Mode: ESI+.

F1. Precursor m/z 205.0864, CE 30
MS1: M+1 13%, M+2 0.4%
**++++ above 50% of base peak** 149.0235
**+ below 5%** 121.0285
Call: The ion is C12H13O3+. (p = 0.95). Elutes at 11.3 min.
Peak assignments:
149.0235 C8H5O3+ (loss of C4H8)

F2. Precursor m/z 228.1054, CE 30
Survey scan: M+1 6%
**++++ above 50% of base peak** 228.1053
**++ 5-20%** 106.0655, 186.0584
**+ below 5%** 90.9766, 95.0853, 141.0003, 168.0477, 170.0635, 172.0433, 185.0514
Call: Best formula C11H17NO2S as [M+H]+; not identified further. Elutes at 11.3 min.
Peak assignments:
106.0655 C7H8N+ (loss of C4H10O2S)
141.0003 C6H5O2S+ (loss of C5H13N)
168.0477 C8H10NOS+ (loss of C3H8O)
170.0635 C8H12NOS+ (loss of C3H6O)
172.0433 C7H10NO2S+ (loss of C4H8)
185.0514 C8H11NO2S+•
186.0584 C8H12NO2S+ (loss of C3H6)
228.1053 C11H18NO2S+ (precursor)

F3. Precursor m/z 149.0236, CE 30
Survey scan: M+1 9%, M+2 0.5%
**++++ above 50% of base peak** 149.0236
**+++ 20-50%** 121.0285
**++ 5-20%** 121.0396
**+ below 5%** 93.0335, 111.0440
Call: The ion is C8H5O3+. (p = 1.00). Elutes at 11.3 min.
Peak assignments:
93.0335 C6H5O+ (loss of C2O2)
121.0285 C7H5O2+ (loss of CO)
149.0236 C8H5O3+ (precursor)

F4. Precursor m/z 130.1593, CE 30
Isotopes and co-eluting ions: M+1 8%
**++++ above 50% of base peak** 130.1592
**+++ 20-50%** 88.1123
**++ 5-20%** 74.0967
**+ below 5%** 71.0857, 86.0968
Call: The ion is C8H20N+. Class: Organonitrogen compounds. (p = 1.00). Elutes at 11.3 min.
Peak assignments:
74.0967 C4H12N+ (loss of C4H8)
88.1123 C5H14N+ (loss of C3H6)
130.1592 C8H20N+ (precursor)

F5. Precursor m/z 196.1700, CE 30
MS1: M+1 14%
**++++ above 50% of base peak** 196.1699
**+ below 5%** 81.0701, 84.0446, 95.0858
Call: The ion is C12H22NO+. (p = 1.00). Elutes at 11.3 min.
Peak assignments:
81.0701 C6H9+ (loss of C6H13NO)
84.0446 C4H6NO+ (loss of C8H16)
95.0858 C7H11+ (loss of C5H11NO)
196.1699 C12H22NO+ (precursor)

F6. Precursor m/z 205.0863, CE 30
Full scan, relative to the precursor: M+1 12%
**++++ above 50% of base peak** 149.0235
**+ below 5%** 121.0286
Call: The ion is C12H13O3+. (p = 0.96). Elutes at 11.3 min.
Peak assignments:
149.0235 C8H5O3+ (loss of C4H8)

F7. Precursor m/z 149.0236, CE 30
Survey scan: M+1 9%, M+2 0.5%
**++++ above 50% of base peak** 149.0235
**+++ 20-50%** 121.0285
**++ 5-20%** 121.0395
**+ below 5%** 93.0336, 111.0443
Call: The ion is C8H5O3+. (p = 1.00). Elutes at 11.4 min.
Peak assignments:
93.0336 C6H5O+ (loss of C2O2)
121.0285 C7H5O2+ (loss of CO)
149.0235 C8H5O3+ (precursor)

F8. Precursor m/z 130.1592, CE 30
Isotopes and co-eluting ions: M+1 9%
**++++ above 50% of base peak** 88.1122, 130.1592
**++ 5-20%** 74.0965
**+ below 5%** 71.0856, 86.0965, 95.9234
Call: The ion is C8H20N+. Class: Organonitrogen compounds. (p = 1.00). Elutes at 11.4 min.
Peak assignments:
74.0965 C4H12N+ (loss of C4H8)
88.1122 C5H14N+ (loss of C3H6)
130.1592 C8H20N+ (precursor)

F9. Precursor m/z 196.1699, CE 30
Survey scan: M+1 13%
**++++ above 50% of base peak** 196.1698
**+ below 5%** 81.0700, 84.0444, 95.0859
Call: The ion is C12H22NO+. (p = 1.00). Elutes at 11.4 min.
Peak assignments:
81.0700 C6H9+ (loss of C6H13NO)
84.0444 C4H6NO+ (loss of C8H16)
95.0859 C7H11+ (loss of C5H11NO)
196.1698 C12H22NO+ (precursor)

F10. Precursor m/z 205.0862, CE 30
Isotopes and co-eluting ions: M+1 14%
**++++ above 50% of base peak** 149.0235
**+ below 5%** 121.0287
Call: The ion is C12H13O3+. (p = 0.97). Elutes at 11.4 min.
Peak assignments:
149.0235 C8H5O3+ (loss of C4H8)
Possible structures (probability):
4-acetyl-2-prop-2-enoxybenzaldehyde, C=CCOc1cc(C(C)=O)ccc1C=O as [M+H]+ (6%)
Monobutyl phthalate, CCCCOC(=O)c1ccccc1C(=O)O as [M+H-H2O]+ (4%)
none of these (90%)

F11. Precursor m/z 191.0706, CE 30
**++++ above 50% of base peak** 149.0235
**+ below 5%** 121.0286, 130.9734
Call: The ion is C11H11O3+. (p = 0.95). Elutes at 11.4 min.
Peak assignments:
149.0235 C8H5O3+ (loss of C3H6)
Possible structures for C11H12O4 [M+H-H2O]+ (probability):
2-propoxycarbonylbenzoic acid, CCCOC(=O)c1ccccc1C(=O)O (30%)
none of these (70%)

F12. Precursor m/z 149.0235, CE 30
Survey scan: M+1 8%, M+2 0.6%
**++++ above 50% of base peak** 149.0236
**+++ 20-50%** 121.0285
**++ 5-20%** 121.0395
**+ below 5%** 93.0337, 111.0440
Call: The ion is C8H5O3+. (p = 1.00). Elutes at 11.4 min.
Peak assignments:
93.0337 C6H5O+ (loss of C2O2)
121.0285 C7H5O2+ (loss of CO)
149.0236 C8H5O3+ (precursor)

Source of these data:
Species: Arabidopsis thaliana
Mass spectrometer: Thermo Q Exactive HF hybrid Orbitrap
This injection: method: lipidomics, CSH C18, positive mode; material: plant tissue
Dataset: Arabidopsis Nit1 knockout metabolomics
Repository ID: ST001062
